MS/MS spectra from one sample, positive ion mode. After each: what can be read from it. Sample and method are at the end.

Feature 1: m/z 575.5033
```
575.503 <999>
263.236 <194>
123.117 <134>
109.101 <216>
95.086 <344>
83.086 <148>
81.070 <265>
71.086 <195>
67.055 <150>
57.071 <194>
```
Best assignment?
The ion is C37H67O4+. Likely class: Glycerolipids. Confidence 1.00. Retention time: 450 s.
Peaks: 57.071 = C4H9+; 67.055 = C5H7+; 71.086 = C5H11+; 81.070 = C6H9+; 83.086 = C6H11+; 95.086 = C7H11+; 109.101 = C8H13+; 123.117 = C9H15+; 263.236 = C18H31O+; 575.503 = precursor

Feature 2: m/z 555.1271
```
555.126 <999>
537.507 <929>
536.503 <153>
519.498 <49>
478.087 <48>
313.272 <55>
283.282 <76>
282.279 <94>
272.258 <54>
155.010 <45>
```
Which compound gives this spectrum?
Unknown. Retention time: 448 s.

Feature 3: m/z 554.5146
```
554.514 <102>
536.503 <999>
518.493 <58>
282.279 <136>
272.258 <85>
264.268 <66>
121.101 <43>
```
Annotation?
Likely formula C34H67NO4 ([M+H]+, ion C34H68NO4+). Confidence 0.98. Retention time: 448 s.
Peaks: 121.101 = C9H13+; 264.268 = C18H34N+; 272.258 = C16H34NO2+; 282.279 = C18H36NO+; 518.493 = C34H64NO2+ loss of 2 H2O; 536.503 = C34H66NO3+ loss of H2O; 554.514 = precursor

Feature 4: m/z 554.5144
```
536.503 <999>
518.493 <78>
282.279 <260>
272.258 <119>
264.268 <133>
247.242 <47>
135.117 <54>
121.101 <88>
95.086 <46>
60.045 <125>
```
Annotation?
Likely formula C34H67NO4 ([M+H]+, ion C34H68NO4+). Confidence 0.98. Retention time: 447 s.
Peaks: 60.045 = C2H6NO+; 95.086 = C7H11+; 121.101 = C9H13+; 135.117 = C10H15+; 247.242 = C18H31+; 264.268 = C18H34N+; 272.258 = C16H34NO2+; 282.279 = C18H36NO+; 518.493 = C34H64NO2+ loss of 2 H2O; 536.503 = C34H66NO3+ loss of H2O

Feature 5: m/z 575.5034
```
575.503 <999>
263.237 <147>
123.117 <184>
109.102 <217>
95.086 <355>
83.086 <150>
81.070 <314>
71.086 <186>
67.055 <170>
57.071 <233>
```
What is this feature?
Likely formula C37H68O5 ([M+H-H2O]+, ion C37H67O4+). Likely class: Glycerolipids. Confidence 0.93. Retention time: 449 s.
Peaks: 57.071 = C4H9+; 67.055 = C5H7+; 71.086 = C5H11+; 81.070 = C6H9+; 83.086 = C6H11+; 95.086 = C7H11+; 109.102 = C8H13+; 123.117 = C9H15+; 263.237 = C18H31O+; 575.503 = precursor

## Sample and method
Organism or sample type: Vaccinium angustifolium
Acquired on: Orbitrap Fusion
Study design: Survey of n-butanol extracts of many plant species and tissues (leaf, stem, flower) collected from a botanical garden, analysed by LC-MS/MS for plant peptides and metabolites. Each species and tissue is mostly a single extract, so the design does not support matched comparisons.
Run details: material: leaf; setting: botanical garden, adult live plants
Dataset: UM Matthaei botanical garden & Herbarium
